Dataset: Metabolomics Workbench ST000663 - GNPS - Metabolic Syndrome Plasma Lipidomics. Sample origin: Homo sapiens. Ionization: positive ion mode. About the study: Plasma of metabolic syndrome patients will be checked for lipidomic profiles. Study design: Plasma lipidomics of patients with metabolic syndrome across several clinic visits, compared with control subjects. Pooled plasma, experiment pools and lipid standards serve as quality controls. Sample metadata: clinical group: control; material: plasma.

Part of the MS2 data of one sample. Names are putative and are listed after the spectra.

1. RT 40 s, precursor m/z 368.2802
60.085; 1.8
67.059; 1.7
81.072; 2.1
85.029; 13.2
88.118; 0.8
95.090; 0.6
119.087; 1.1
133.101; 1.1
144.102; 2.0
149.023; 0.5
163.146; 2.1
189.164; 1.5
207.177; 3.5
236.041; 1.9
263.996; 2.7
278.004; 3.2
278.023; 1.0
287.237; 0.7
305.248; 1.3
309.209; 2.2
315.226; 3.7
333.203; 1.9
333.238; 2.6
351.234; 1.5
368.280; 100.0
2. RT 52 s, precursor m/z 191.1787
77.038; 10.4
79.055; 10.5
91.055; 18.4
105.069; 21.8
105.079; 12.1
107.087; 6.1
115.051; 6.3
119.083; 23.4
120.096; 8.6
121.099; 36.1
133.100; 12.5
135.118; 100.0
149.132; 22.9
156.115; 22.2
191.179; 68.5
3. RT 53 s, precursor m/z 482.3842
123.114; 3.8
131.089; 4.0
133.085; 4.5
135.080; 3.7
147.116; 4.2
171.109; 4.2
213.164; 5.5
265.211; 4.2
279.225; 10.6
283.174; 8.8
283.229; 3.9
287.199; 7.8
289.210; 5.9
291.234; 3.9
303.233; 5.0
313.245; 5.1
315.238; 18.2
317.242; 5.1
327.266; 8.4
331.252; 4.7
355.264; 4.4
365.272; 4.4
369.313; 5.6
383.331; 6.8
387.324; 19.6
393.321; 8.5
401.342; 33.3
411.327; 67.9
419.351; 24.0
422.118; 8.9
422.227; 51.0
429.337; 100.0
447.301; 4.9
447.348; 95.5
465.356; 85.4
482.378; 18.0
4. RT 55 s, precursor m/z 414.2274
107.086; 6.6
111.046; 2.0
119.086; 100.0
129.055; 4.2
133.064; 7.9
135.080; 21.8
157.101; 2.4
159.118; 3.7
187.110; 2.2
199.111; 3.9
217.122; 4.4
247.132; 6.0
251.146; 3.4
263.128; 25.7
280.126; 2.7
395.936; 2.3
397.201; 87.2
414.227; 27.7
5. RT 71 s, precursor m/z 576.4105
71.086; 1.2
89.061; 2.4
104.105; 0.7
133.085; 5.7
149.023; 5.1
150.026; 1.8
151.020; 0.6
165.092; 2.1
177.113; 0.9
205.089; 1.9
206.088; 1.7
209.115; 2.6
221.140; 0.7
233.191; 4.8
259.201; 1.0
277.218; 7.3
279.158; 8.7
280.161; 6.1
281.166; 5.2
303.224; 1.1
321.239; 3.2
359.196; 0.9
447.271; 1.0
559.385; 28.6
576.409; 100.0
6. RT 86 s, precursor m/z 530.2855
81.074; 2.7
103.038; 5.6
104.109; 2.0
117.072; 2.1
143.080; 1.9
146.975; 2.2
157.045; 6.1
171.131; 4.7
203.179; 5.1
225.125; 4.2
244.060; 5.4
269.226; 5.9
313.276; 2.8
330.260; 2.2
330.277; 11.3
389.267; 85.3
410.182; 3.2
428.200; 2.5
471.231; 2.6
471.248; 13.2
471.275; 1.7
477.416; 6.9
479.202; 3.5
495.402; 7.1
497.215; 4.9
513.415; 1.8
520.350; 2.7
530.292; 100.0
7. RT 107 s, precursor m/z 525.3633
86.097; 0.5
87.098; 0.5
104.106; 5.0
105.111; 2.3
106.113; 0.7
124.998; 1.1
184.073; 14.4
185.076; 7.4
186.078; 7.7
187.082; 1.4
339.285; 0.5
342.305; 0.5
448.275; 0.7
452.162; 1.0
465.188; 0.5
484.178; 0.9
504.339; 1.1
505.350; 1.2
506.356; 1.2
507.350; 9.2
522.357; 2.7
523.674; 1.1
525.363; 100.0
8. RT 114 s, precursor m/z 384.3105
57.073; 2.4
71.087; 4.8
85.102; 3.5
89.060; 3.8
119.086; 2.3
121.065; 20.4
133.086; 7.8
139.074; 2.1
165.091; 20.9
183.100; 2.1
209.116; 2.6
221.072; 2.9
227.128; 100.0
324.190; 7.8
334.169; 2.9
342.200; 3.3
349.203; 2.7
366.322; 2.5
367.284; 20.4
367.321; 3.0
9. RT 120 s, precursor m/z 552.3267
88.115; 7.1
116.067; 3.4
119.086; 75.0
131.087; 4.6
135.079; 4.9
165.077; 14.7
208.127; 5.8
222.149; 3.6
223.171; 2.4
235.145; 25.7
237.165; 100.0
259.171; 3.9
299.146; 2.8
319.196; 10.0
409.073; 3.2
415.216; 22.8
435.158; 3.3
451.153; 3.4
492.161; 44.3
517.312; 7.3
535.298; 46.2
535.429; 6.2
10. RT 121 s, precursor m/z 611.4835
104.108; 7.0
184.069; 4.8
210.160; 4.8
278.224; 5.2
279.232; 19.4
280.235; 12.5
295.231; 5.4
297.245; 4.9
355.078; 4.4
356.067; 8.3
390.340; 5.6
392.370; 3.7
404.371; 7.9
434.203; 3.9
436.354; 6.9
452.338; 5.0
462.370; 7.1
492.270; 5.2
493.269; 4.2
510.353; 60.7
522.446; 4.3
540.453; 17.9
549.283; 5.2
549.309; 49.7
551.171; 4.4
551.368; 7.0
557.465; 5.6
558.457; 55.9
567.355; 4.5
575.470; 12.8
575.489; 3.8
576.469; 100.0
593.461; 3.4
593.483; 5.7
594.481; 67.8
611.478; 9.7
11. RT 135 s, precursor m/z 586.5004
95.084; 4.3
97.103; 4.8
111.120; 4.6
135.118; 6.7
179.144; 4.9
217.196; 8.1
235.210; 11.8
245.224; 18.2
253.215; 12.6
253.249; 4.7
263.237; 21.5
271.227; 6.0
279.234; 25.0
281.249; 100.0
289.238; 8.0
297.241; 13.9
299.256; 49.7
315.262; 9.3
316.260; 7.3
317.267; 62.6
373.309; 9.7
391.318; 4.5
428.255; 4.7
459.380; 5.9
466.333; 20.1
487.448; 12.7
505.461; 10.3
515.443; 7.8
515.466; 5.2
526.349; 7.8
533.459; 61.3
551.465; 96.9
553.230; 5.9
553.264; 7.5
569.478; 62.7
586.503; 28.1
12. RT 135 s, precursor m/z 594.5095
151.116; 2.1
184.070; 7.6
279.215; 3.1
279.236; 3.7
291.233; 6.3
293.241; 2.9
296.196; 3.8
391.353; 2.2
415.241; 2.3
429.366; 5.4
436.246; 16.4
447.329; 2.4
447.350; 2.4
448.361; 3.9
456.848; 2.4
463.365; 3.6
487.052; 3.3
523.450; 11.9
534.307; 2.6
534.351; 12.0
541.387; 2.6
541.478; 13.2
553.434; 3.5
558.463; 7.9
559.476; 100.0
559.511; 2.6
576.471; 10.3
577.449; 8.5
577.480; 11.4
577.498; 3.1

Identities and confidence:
1 (368.2802): Lipid: CAR 14:2 (C21H37NO4, [M+H]+).
Annotated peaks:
- 368.280 = precursor
- 305.248 = C20H33O2+ loss of CH5NO2
- 287.237 = C20H31O+ loss of CH7NO3
- 189.164 = C14H21+
- 144.102 = C7H14NO2+
- 133.101 = C10H13+
- 119.087 = C9H11+
- 85.029 = C4H5O2+
2 (191.1787): The ion is C14H23+.
Annotated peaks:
- 191.179 = precursor
- 149.132 = C11H17+ loss of C3H6
- 135.118 = C10H15+ loss of C4H8
- 107.087 = C8H11+ loss of C6H12
- 105.069 = C8H9+ loss of C6H14
- 91.055 = C7H7+
- 79.055 = C6H7+
- 77.038 = C6H5+
3 (482.3842): Ion C28H52NO5+, likely [M+NH4]+ of C28H48O5; structure open.
Annotated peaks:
- 465.356 = C28H49O5+ loss of NH3
- 447.348 = C28H47O4+ loss of H2O + NH3
- 429.337 = C28H45O3+ loss of 2 H2O + NH3
- 419.351 = C27H47O3+ loss of CH5NO2
- 411.327 = C28H43O2+ loss of H9NO3
- 401.342 = C27H45O2+ loss of CH7NO3
- 387.324 = C26H43O2+ loss of C2H9NO3
- 383.331 = C27H43O+ loss of CH9NO4
- 213.164 = C16H21+
4 (414.2274): The ion is C24H32NO5+.
Annotated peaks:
- 414.227 = precursor
- 397.201 = C24H29O5+ loss of NH3
- 263.128 = C15H19O4+
- 247.132 = C15H19O3+
- 217.122 = C14H17O2+
- 135.080 = C9H11O+
- 133.064 = C9H9O+
- 129.055 = C6H9O3+
- 119.086 = C9H11+
- 107.086 = C8H11+
5 (576.4105): Ion C30H58NO9+, likely [M+NH4]+ of C30H54O9; structure open. Class: Benzene and substituted derivatives.
Annotated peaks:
- 576.409 = precursor
- 559.385 = C30H55O9+ loss of NH3
- 279.158 = C16H23O4+
- 277.218 = C18H29O2+
- 233.191 = C16H25O+
- 165.092 = C10H13O2+
- 149.023 = C8H5O3+
- 133.085 = C6H13O3+
- 89.061 = C4H9O2+
- 71.086 = C5H11+
Candidates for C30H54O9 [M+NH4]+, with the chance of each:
- 0.48 Anapoe-X-114, CC(C)(C)CC(C)(C)c1ccc(OCCOCCOCCOCCOCCOCCOCCOCCO)cc1
- 0.18 CCCCCCCCc1ccc(OCCOCCOCCOCCOCCOCCOCCOCCO)cc1
- 0.34 not listed
6 (530.2855): The ion is C26H45NO8P+. Class: Glycerophospholipids.
Annotated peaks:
- 530.292 = precursor
- 389.267 = C24H37O4+
- 269.226 = C20H29+
- 244.060 = C13H10NO4+
- 225.125 = C9H22O4P+
- 203.179 = C15H23+
7 (525.3633): No confident match or formula.
8 (384.3105): The ion is C22H42NO4+.
Annotated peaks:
- 367.284 = C22H39O4+ loss of NH3
- 227.128 = C12H19O4+
- 165.091 = C10H13O2+
- 121.065 = C8H9O+
9 (552.3267): Level 4: C24H42N9O6+.
Annotated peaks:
- 535.298 = C24H39N8O6+ loss of NH3
- 415.216 = C16H29N7O6+•
- 235.145 = C13H19N2O2+
- 119.086 = C9H11+
10 (611.4835): Unknown.
11 (586.5004): Ion C34H68NO6+, likely [M+NH4]+ of C34H64O6; structure open.
Annotated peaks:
- 586.503 = precursor
- 569.478 = C34H65O6+ loss of NH3
- 551.465 = C34H63O5+ loss of H2O + NH3
- 533.459 = C34H61O4+ loss of 2 H2O + NH3
- 515.466 = C31H63O5+ loss of C3H5NO
- 505.461 = C33H61O3+ loss of CH7NO3
- 297.241 = C18H33O3+
- 289.238 = C16H33O4+
- 281.249 = C18H33O2+
- 279.234 = C18H31O2+
- 271.227 = C16H31O3+
- 263.237 = C18H31O+
- 253.215 = C16H29O2+
- 217.196 = C16H25+
- 179.144 = C12H19O+
12 (594.5095): The ion is C36H68NO5+.
Annotated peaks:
- 577.480 = C36H65O5+ loss of NH3
- 559.476 = C36H63O4+ loss of H2O + NH3
- 523.450 = C36H59O2+ loss of H9NO3
- 291.233 = C19H31O2+
